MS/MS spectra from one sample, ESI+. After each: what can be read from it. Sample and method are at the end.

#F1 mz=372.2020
(217.0865 41)|(231.1019 43)|(249.1125 36)|(277.1073 68) [C15H17O5+ loss of C3H13NO2]|(277.1432 46) [C16H21O4+ loss of C2H9NO3]
(291.1230 38) [C16H19O5+ loss of C2H11NO2]|(291.1590 54) [C17H23O4+ loss of CH7NO3]|(295.1180 51) [C15H19O6+ loss of C3H11NO]|(305.1021 48)|(305.1389 52) [C17H21O5+ loss of CH9NO2]
(309.1331 56) [C16H21O6+ loss of C2H9NO]|(319.1541 64) [C18H23O5+ loss of 2 H2O + NH3]|(323.1125 82)|(323.1489 42) [C17H23O6+ loss of CH7NO]|(337.1278 74)
(337.1649 100) [C18H25O6+ loss of H2O + NH3]|(355.1385 57)|(355.1759 39) [C18H27O7+ loss of NH3]
Likely formula C18H26O7 ([M+NH4]+, ion C18H30NO7+). Estimated probability 0.93. Retention 374 s.

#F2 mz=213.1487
(93.0700 15) [C7H9+]|(99.0442 100) [C5H7O2+]|(107.0857 18) [C8H11+]|(109.1013 14) [C8H13+]|(115.0392 12) [C5H7O3+ loss of C7H14]
(121.1013 85) [C9H13+ loss of C3H8O3]|(127.0755 26) [C7H11O2+ loss of C5H10O]|(129.0911 27) [C7H13O2+ loss of C5H8O]|(135.1169 40) [C10H15+ loss of C2H6O3]|(137.0963 22) [C9H13O+ loss of C3H8O2]
(139.1119 19) [C9H15O+ loss of C3H6O2]|(153.0912 13) [C9H13O2+ loss of C3H8O]|(153.1275 22) [C10H17O+ loss of C2H4O2]|(163.1119 42) [C11H15O+ loss of CH6O2]|(169.1225 17) [C10H17O2+ loss of C2H4O]
(181.1225 49) [C11H17O2+ loss of CH4O]|(199.0967 17)|(213.1486 86) [C12H21O3+ precursor]
The ion is C12H21O3+. Estimated probability 1.00. Retention 358 s.

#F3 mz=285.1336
(105.0702 16) [C8H9+]|(119.0858 11) [C9H11+]|(123.0807 9) [C8H11O+]|(133.0648 10) [C9H9O+]|(135.0809 10) [C9H11O+]
(147.0807 16) [C10H11O+]|(149.0965 17) [C10H13O+]|(151.0756 26) [C9H11O2+]|(165.0914 18) [C10H13O2+]|(175.0755 15) [C11H11O2+]
(179.0705 96) [C10H11O3+]|(193.0860 42) [C11H13O3+ loss of C3H8O3]|(203.0699 7) [C12H11O3+ loss of C2H10O3]|(207.1014 19) [C12H15O3+ loss of C2H6O3]|(221.0809 37) [C12H13O4+ loss of C2H8O2]
(225.1124 98) [C12H17O4+ loss of C2H4O2]|(239.0912 21) [C12H15O5+ loss of C2H6O]|(253.1073 100) [C13H17O5+ loss of CH4O]
Likely formula C14H20O6 ([M+H]+, ion C14H21O6+). Estimated probability 0.99. Retention 428 s.

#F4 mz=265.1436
(105.0699 3)|(107.0856 4)|(119.0858 3)|(121.1012 4)|(131.0857 7) [C10H11+]
(135.0806 4)|(145.0648 4) [C10H9O+]|(149.0963 10) [C10H13O+]|(159.0807 4)|(159.1170 5) [C12H15+]
(173.1327 4) [C13H17+ loss of C2H4O4]|(181.0861 10) [C10H13O3+ loss of C5H8O]|(201.1275 9) [C14H17O+ loss of CH2O2 + H2O]|(205.1225 4) [C13H17O2+ loss of C2H4O2]|(219.1382 100) [C14H19O2+ loss of CH2O2]
(229.1226 5) [C15H17O2+ loss of 2 H2O]|(247.1331 13) [C15H19O3+ loss of H2O]|(265.1435 9) [C15H21O4+ precursor]
Likely formula C15H20O4 ([M+H]+, ion C15H21O4+). Estimated probability 0.92. Retention 442 s.
Structure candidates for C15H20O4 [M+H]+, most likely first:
  CC(C(=O)O)=C1CCC2(C)CCC(=O)C(C)C2C1=O 0.27
  C=C1C(=O)OCC1CC=C(C)CC1CC(C)C(=O)O1 0.14
  not listed 0.59

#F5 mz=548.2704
(81.0702 27) [C6H9+]|(91.0544 12) [C7H7+]|(93.0700 44) [C7H9+]|(95.0492 9) [C6H7O+]|(95.0857 22) [C7H11+]
(109.0649 14) [C7H9O+]|(111.0806 19) [C7H11O+]|(121.0649 76) [C8H9O+]|(123.0805 16) [C8H11O+]|(137.0599 20) [C8H9O2+]
(139.0755 18) [C8H11O2+]|(184.0737 13) [C9H12O4+•]|(195.1016 15) [C11H15O3+]|(197.1174 59) [C11H17O3+]|(211.0967 56) [C11H15O4+]
(213.1122 100) [C11H17O4+]|(333.1700 65)|(351.1809 8) [C19H27O6+]
Likely formula C25H38O12 ([M+NH4]+, ion C25H42NO12+). Estimated probability 0.97. Retention 335 s.

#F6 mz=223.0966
(93.0701 21) [C7H9+]|(107.0857 58) [C8H11+]|(117.0701 17) [C9H9+]|(121.0649 30) [C8H9O+]|(121.1014 14) [C9H13+]
(135.0806 99) [C9H11O+ loss of C3H4O3]|(145.1013 13) [C11H13+ loss of CH2O4]|(149.0237 26) [C8H5O3+ loss of C4H10O]|(149.0599 13) [C9H9O2+ loss of C3H6O2]|(149.0962 17) [C10H13O+ loss of C2H2O3]
(163.0755 100) [C10H11O2+ loss of C2H4O2]|(163.1119 27)|(167.0704 16) [C9H11O3+ loss of C3H4O]|(177.0909 23) [C11H13O2+ loss of CH2O2]|(191.0694 32)
(195.1016 67) [C11H15O3+ loss of CO]|(205.1225 33)|(223.0958 71) [C12H15O4+ precursor]
The ion is C12H15O4+. Estimated probability 1.00. Retention 342 s.

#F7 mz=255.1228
(93.0700 4)|(107.0856 8) [C8H11+]|(109.0647 2)|(117.0698 3)|(119.0860 2)
(121.0649 8) [C8H9O+]|(121.1017 2)|(135.0805 19) [C9H11O+]|(149.0598 2)|(149.0964 4)
(163.0756 30) [C10H11O2+ loss of C3H8O3]|(177.0913 7) [C11H13O2+ loss of C2H6O3]|(181.0861 3)|(191.0705 13) [C11H11O3+ loss of C2H8O2]|(195.1017 32) [C11H15O3+ loss of C2H4O2]
(205.0861 4) [C12H13O3+ loss of CH6O2]|(223.0968 100) [C12H15O4+ loss of CH4O]|(237.1119 2)
The ion is C13H19O5+. Estimated probability 1.00. Retention 343 s.

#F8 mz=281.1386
(129.0700 91) [C10H9+]|(131.0857 45) [C10H11+]|(143.0857 74) [C11H11+]|(151.0757 27) [C9H11O2+]|(155.0857 36) [C12H11+]
(171.0805 99) [C12H11O+]|(173.0963 42) [C12H13O+]|(175.0757 78) [C11H11O2+]|(189.0912 86) [C12H13O2+ loss of C3H8O3]|(199.0755 70) [C13H11O2+ loss of C2H10O3]
(203.1068 86) [C13H15O2+ loss of C2H6O3]|(217.0861 49) [C13H13O3+ loss of C2H8O2]|(219.1746 36)|(231.1019 100) [C14H15O3+ loss of CH6O2]|(249.1125 49) [C14H17O4+ loss of CH4O]
(249.1487 28)|(263.1280 68) [C15H19O4+ loss of H2O]|(281.1379 40) [C15H21O5+ precursor]
Likely formula C15H20O5 ([M+H]+, ion C15H21O5+). Estimated probability 0.85. Retention 391 s.

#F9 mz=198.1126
(124.0758 100) [C7H10NO+ loss of C3H6O2]|(138.0915 19) [C8H12NO+ loss of C2H4O2]|(166.0864 13) [C9H12NO2+ loss of CH4O]|(198.1124 45) [C10H16NO3+ precursor]
Likely formula C10H15NO3 ([M+H]+, ion C10H16NO3+). Estimated probability 0.73. Retention 296 s.

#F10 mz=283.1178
(87.0442 12) [C4H7O2+]|(115.0391 75) [C5H7O3+]|(151.1117 8) [C10H15O+]|(163.0755 13) [C10H11O2+]|(173.0962 5) [C12H13O+]
(177.0547 17) [C10H9O3+]|(177.0910 5) [C11H13O2+]|(179.1067 23) [C11H15O2+]|(191.0703 100) [C11H11O3+ loss of C3H8O3]|(191.1060 6) [C12H15O2+ loss of C2H4O4]
(205.1218 6) [C13H17O2+ loss of CH2O4]|(209.0809 13) [C11H13O4+ loss of C3H6O2]|(219.0655 43) [C12H11O4+ loss of C2H8O2]|(219.0982 5)|(223.0969 90) [C12H15O4+ loss of C2H4O2]
(223.1320 40)|(251.0916 74) [C13H15O5+ loss of CH4O]|(251.1278 6)
Likely formula C14H18O6 ([M+H]+, ion C14H19O6+). Estimated probability 0.93. Retention 442 s.

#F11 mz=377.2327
(105.0701 50) [C8H9+]|(119.0857 17) [C9H11+]|(123.0805 62) [C8H11O+]|(137.0960 18) [C9H13O+]|(141.0548 17) [C7H9O3+]
(151.0755 62) [C9H11O2+]|(165.0913 34) [C10H13O2+]|(189.1274 21) [C13H17O+]|(197.1171 68) [C11H17O3+]|(207.1378 46) [C13H19O2+]
(215.1071 19) [C14H15O2+]|(229.1229 18) [C15H17O2+]|(264.1725 20) [C16H24O3+•]|(289.1436 20) [C17H21O4+ loss of C5H12O]|(327.1963 30) [C21H27O3+ loss of CH6O2]
(345.2067 69) [C21H29O4+ loss of CH4O]|(359.2238 30)|(377.2339 100) [C22H33O5+ precursor]
The ion is C22H33O5+. Estimated probability 1.00. Retention 460 s.

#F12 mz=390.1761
(91.0543 50) [C7H7+]|(103.0545 2)|(105.0336 6) [C7H5O+]|(109.0650 11) [C7H9O+]|(119.0493 28) [C8H7O+]
(123.0804 2)|(137.0599 23) [C8H9O2+]|(147.0442 35) [C9H7O2+]|(151.0756 100) [C9H11O2+]|(179.0705 53) [C10H11O3+]
(197.0809 10) [C10H13O4+]|(211.0966 9) [C11H15O4+]
Likely formula C17H24O9 ([M+NH4]+, ion C17H28NO9+). Estimated probability 0.99. Retention 446 s.

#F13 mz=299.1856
(95.0857 18) [C7H11+]|(97.0649 27) [C6H9O+]|(101.0599 16) [C5H9O2+]|(113.0962 32) [C7H13O+]|(129.0548 100) [C6H9O3+]
(133.1012 17) [C10H13+]|(135.1169 18) [C10H15+]|(137.0963 70) [C9H13O+]|(149.0962 21) [C10H13O+]|(155.1069 80) [C9H15O2+]
(189.0913 21)|(189.1274 26) [C13H17O+]|(203.1433 21) [C14H19O+ loss of C2H8O4]|(231.1384 47) [C15H19O2+ loss of CH8O3]|(249.1490 29) [C15H21O3+ loss of CH6O2]
(263.1646 34) [C16H23O3+ loss of 2 H2O]|(281.1751 65) [C16H25O4+ loss of H2O]|(299.1860 18) [C16H27O5+ precursor]
The ion is C16H27O5+. Estimated probability 1.00. Retention 384 s.

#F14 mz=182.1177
(105.0700 6) [C8H9+ loss of C2H7NO2]|(107.0733 3)|(122.0966 12) [C8H12N+ loss of C2H4O2]|(132.0811 10) [C9H10N+ loss of CH6O2]|(139.1232 5)
(150.0916 100) [C9H12NO+ loss of CH4O]|(182.1178 80) [C10H16NO2+ precursor]
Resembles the [M+H]+ spectrum of 5-acetyl-2,6-dimethyl-2,3-dihydro-1H-pyridin-4-one (CC(=O)C1=C(C)NC(C)CC1=O, m/z 168.1019); the precursor differs by +CH2. Likely C10H15NO2, observed as [M+H]+. Most simply one more CH2 (methylated form or homolog), position undetermined. Treat the relationship as a lead only. Retention 352 s.

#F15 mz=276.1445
(93.0700 5) [C7H9+]|(121.0650 18) [C8H9O+]|(135.0441 4)|(149.0600 19) [C9H9O2+]|(163.0757 2)
(167.0706 8) [C9H11O3+]|(177.0549 22) [C10H9O3+ loss of C2H13NO3]|(181.0861 16) [C10H13O3+ loss of C2H9NO3]|(183.1018 3)|(195.0654 37) [C10H11O4+ loss of C2H11NO2]
(209.0812 100) [C11H13O4+ loss of CH9NO2]|(227.0918 11) [C11H15O5+ loss of CH7NO]|(241.1074 10) [C12H17O5+ loss of H2O + NH3]|(259.1181 8) [C12H19O6+ loss of NH3]
Likely formula C12H18O6 ([M+NH4]+, ion C12H22NO6+). Estimated probability 1.00. Retention 332 s.

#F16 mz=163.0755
(95.0492 3)|(105.0336 100) [C7H5O+ loss of C3H6O]|(105.0700 2)|(107.0493 4) [C7H7O+ loss of C3H4O]|(135.0806 3)
(163.0756 30) [C10H11O2+ precursor]
The ion is C10H11O2+. Estimated probability 1.00. Retention 447 s.

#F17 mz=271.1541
(91.0543 5) [C7H7+]|(105.0701 6) [C8H9+]|(119.0857 31) [C9H11+]|(123.0804 5) [C8H11O+]|(133.1013 44) [C10H13+]
(147.0806 4) [C10H11O+]|(151.0754 4) [C9H11O2+]|(161.0963 76) [C11H13O+]|(165.0913 5) [C10H13O2+]|(179.1064 6) [C11H15O2+ loss of C3H8O3]
(189.0910 13) [C12H13O2+ loss of C2H10O3]|(193.1225 100) [C12H17O2+ loss of C2H6O3]|(207.1016 13) [C12H15O3+ loss of C2H8O2]|(215.1068 7)|(221.1171 7) [C13H17O3+ loss of CH6O2]
(239.0910 4)|(239.1277 5) [C13H19O4+ loss of CH4O]|(254.2111 6)
Likely formula C14H22O5 ([M+H]+, ion C14H23O5+). Estimated probability 0.92. Retention 444 s.

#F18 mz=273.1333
(79.0545 3)|(93.0700 13) [C7H9+]|(95.0492 2)|(107.0493 6) [C7H7O+]|(121.0649 38) [C8H9O+]
(139.0757 4) [C8H11O2+]|(149.0599 29) [C9H9O2+]|(153.0911 4) [C9H13O2+]|(163.0755 14) [C10H11O2+]|(167.0703 9) [C9H11O3+]
(177.0547 4) [C10H9O3+ loss of C3H12O3]|(179.1067 2)|(181.0861 100) [C10H13O3+ loss of C3H8O3]|(191.1067 3)|(209.0810 71) [C11H13O4+ loss of C2H8O2]
Likely formula C13H20O6 ([M+H]+, ion C13H21O6+). Estimated probability 0.98. Retention 442 s.
Structure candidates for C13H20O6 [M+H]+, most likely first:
  trimethyl (E)-hept-3-ene-1,1,7-tricarboxylate, COC(=O)CCCC=CCC(C(=O)OC)C(=O)OC 0.12
  C=C(C(=O)OC)C(CCCCC(=O)OC)C(=O)OC (in silico) 0.05
  not listed 0.83

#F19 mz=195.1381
(79.0545 28) [C6H7+]|(81.0701 51) [C6H9+]|(89.0598 56)|(93.0701 59) [C7H9+]|(95.0857 34) [C7H11+]
(107.0857 60) [C8H11+ loss of C4H8O2]|(111.0808 28) [C7H11O+ loss of C5H8O]|(121.0649 31) [C8H9O+ loss of C4H10O]|(121.1012 86) [C9H13+ loss of C3H6O2]|(135.0441 33)
(135.0805 74) [C9H11O+ loss of C3H8O]|(135.1169 63) [C10H15+ loss of C2H4O2]|(137.0963 100) [C9H13O+ loss of C3H6O]|(149.1326 59) [C11H17+ loss of CH2O2]|(153.0914 31) [C9H13O2+ loss of C3H6]
(159.1171 51) [C12H15+ loss of 2 H2O]|(177.1275 58) [C12H17O+ loss of H2O]|(195.1375 95) [C12H19O2+ precursor]
The ion is C12H19O2+. Estimated probability 1.00. Retention 400 s.

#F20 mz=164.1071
(91.0544 24) [C7H7+ loss of C3H7NO]|(105.0701 12) [C8H9+ loss of C2H5NO]|(122.0966 4) [C8H12N+ loss of C2H2O]|(164.1072 100) [C10H14NO+ precursor]
Likely formula C10H13NO ([M+H]+, ion C10H14NO+). Class: Benzene and substituted derivatives. Estimated probability 0.97. Retention 309 s.

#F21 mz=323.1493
(93.0700 30) [C7H9+]|(95.0493 36) [C6H7O+]|(109.0648 36) [C7H9O+]|(113.0962 21) [C7H13O+]|(123.0803 21) [C8H11O+]
(127.0754 33) [C7H11O2+]|(145.1008 19) [C11H13+]|(149.0966 19) [C10H13O+]|(151.0756 41) [C9H11O2+]|(155.1067 33) [C9H15O2+]
(177.0909 19) [C11H13O2+]|(179.0704 24) [C10H11O3+]|(189.1275 19) [C13H17O+]|(203.1063 28) [C13H15O2+]|(217.1239 19)
(245.1176 24) [C15H17O3+ loss of C2H6O3]|(265.1441 59) [C15H21O4+ loss of C2H2O2]|(323.1490 100) [C17H23O6+ precursor]
The ion is C17H23O6+. Estimated probability 1.00. Retention 450 s.

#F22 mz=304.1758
(135.0805 4)|(149.0964 5) [C10H13O+]|(159.0807 8) [C11H11O+]|(163.0757 5) [C10H11O2+]|(177.0913 34) [C11H13O2+]
(187.0758 8) [C12H11O2+]|(191.1069 4)|(195.1016 5) [C11H15O3+]|(205.0862 18) [C12H13O3+ loss of C2H13NO3]|(209.1175 20) [C12H17O3+ loss of C2H9NO3]
(219.1019 2)|(223.0970 13) [C12H15O4+ loss of C2H11NO2]|(237.1126 100) [C13H17O4+ loss of CH9NO2]|(241.1069 2)|(255.1233 3)
(269.1391 8) [C14H21O5+ loss of H2O + NH3]|(287.1496 4) [C14H23O6+ loss of NH3]
Likely formula C14H22O6 ([M+NH4]+, ion C14H26NO6+). Estimated probability 0.97. Retention 401 s.

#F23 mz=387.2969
(109.1014 4) [C8H13+]|(126.1279 38) [C8H16N+]|(131.0858 4) [C10H11+]|(142.1229 5) [C8H16NO+]|(145.1009 3) [C11H13+]
(151.1232 15) [C9H15N2+]|(168.1380 5) [C10H18NO+]|(168.1501 28) [C9H18N3+]|(210.1603 17) [C11H20N3O+]|(227.1872 17) [C11H23N4O+]
(250.2171 4) [C16H28NO+]|(292.2386 12) [C17H30N3O+ loss of C2H9NO3]|(309.2656 9) [C17H33N4O+ loss of C2H6O3]|(310.2501 4) [C17H32N3O2+ loss of C2H7NO2]|(327.2754 8) [C17H35N4O2+ loss of C2H4O2]
(352.2592 6) [C19H34N3O3+ loss of H2O + NH3]|(369.1046 3)|(387.2970 100) [C19H39N4O4+ precursor]
Formula C19H38N4O4 ([M+H]+), rings plus double bonds: 3. No structure assigned. Retention 381 s.

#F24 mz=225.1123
(91.0544 12) [C7H7+]|(93.0700 9) [C7H9+]|(95.0856 10) [C7H11+]|(105.0700 100) [C8H9+]|(109.0650 10) [C7H9O+]
(109.1012 11) [C8H13+]|(121.1013 8) [C9H13+]|(123.0805 18) [C8H11O+]|(133.0649 79) [C9H9O+ loss of C3H8O3]|(133.1012 11) [C10H13+ loss of C2H4O4]
(147.0806 9) [C10H11O+ loss of C2H6O3]|(151.0756 99) [C9H11O2+ loss of C3H6O2]|(161.0600 60) [C10H9O2+ loss of C2H8O2]|(165.0913 73) [C10H13O2+ loss of C2H4O2]|(189.1639 9)
(193.0861 41) [C11H13O3+ loss of CH4O]|(207.1744 23)|(225.1123 9) [C12H17O4+ precursor]
The ion is C12H17O4+. Estimated probability 1.00. Retention 462 s.

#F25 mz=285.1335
(105.0699 10) [C8H9+]|(119.0857 10) [C9H11+]|(123.0804 9) [C8H11O+]|(147.0806 14) [C10H11O+]|(149.0966 12) [C10H13O+]
(151.0756 21) [C9H11O2+]|(155.1067 15) [C9H15O2+]|(156.1103 20)|(165.0909 14) [C10H13O2+]|(175.0756 13) [C11H11O2+]
(179.0705 100) [C10H11O3+]|(193.0862 39) [C11H13O3+ loss of C3H8O3]|(207.1015 14) [C12H15O3+ loss of C2H6O3]|(216.0393 10)|(221.0812 35) [C12H13O4+ loss of C2H8O2]
(225.1122 92) [C12H17O4+ loss of C2H4O2]|(239.0913 20) [C12H15O5+ loss of C2H6O]|(253.1073 83) [C13H17O5+ loss of CH4O]
Likely formula C14H20O6 ([M+H]+, ion C14H21O6+). Estimated probability 0.98. Retention 448 s.

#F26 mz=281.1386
(105.0703 11) [C8H9+]|(129.0701 29) [C10H9+]|(131.0856 18) [C10H11+]|(143.0856 23) [C11H11+]|(147.0806 16) [C10H11O+]
(155.0857 14) [C12H11+]|(161.0963 21) [C11H13O+]|(171.0806 29) [C12H11O+]|(173.0964 13) [C12H13O+]|(175.0756 28) [C11H11O2+]
(189.0910 100) [C12H13O2+ loss of C3H8O3]|(199.0755 22) [C13H11O2+ loss of C2H10O3]|(203.1068 32) [C13H15O2+ loss of C2H6O3]|(217.0863 29) [C13H13O3+ loss of C2H8O2]|(221.1172 30) [C13H17O3+ loss of C2H4O2]
(231.1022 29) [C14H15O3+ loss of CH6O2]|(249.1120 31) [C14H17O4+ loss of CH4O]|(281.1386 22) [C15H21O5+ precursor]
The ion is C15H21O5+. Estimated probability 1.00. Retention 436 s.

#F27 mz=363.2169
(95.0493 19) [C6H7O+]|(107.0493 77) [C7H7O+]|(107.0856 30) [C8H11+]|(109.0649 19) [C7H9O+]|(123.0806 23) [C8H11O+]
(147.0807 17) [C10H11O+]|(151.0755 100) [C9H11O2+]|(163.1120 87) [C11H15O+]|(167.0706 30) [C9H11O3+]|(187.1120 17) [C13H15O+]
(189.1277 29) [C13H17O+]|(205.1224 20) [C13H17O2+]|(207.1021 38) [C12H15O3+]|(207.1380 84) [C13H19O2+]|(223.1329 36) [C13H19O3+]
(261.1487 54) [C16H21O3+]|(345.2066 85) [C21H29O4+ loss of H2O]|(363.2186 35) [C21H31O5+ precursor]
The ion is C21H31O5+. Estimated probability 1.00. Retention 391 s.

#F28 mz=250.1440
(94.0653 2) [C6H8N+]|(97.0649 17) [C6H9O+]|(134.0460 1)|(134.0965 5) [C9H12N+]|(148.1121 3) [C10H14N+]
(162.0915 8) [C10H12NO+ loss of C4H8O2]|(162.1278 6) [C11H16N+ loss of C3H4O3]|(172.1121 3) [C12H14N+ loss of C2H6O3]|(176.1067 2) [C11H14NO+ loss of C3H6O2]|(182.0497 33)
(190.0871 1)|(190.1228 34) [C12H16NO+ loss of C2H4O2]|(191.1306 5) [C12H17NO+•]|(194.0498 6)|(214.1295 1)
(218.1176 1)|(232.1334 2) [C14H18NO2+ loss of H2O]|(250.1441 100) [C14H20NO3+ precursor]
The ion is C14H20NO3+. Estimated probability 1.00. Retention 415 s.

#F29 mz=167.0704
(79.0545 3)|(84.9599 40)|(93.0336 10) [C6H5O+ loss of C3H6O2]|(97.0650 3)|(102.9704 6)
(107.0493 9) [C7H7O+ loss of C2H4O2]|(107.0857 2)|(108.0571 3)|(120.9810 2)|(121.1013 3)
(122.0967 3)|(124.1123 3)|(125.0599 100) [C7H9O2+ loss of C2H2O]|(135.0443 22) [C8H7O2+ loss of CH4O]|(139.0756 6) [C8H11O2+ loss of CO]
(139.1232 2)|(167.0706 32) [C9H11O3+ precursor]
The ion is C9H11O3+. Estimated probability 1.00. Retention 401 s.

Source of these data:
Source given for the study: Ocean Environmental Samples
MS platform: Q Exactive
Study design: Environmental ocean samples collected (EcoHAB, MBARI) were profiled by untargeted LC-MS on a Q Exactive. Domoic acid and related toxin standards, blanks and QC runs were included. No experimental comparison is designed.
Method: Q Exactive
Title: 220420 EcoHABMBARI0421 EnvMetabOrbi
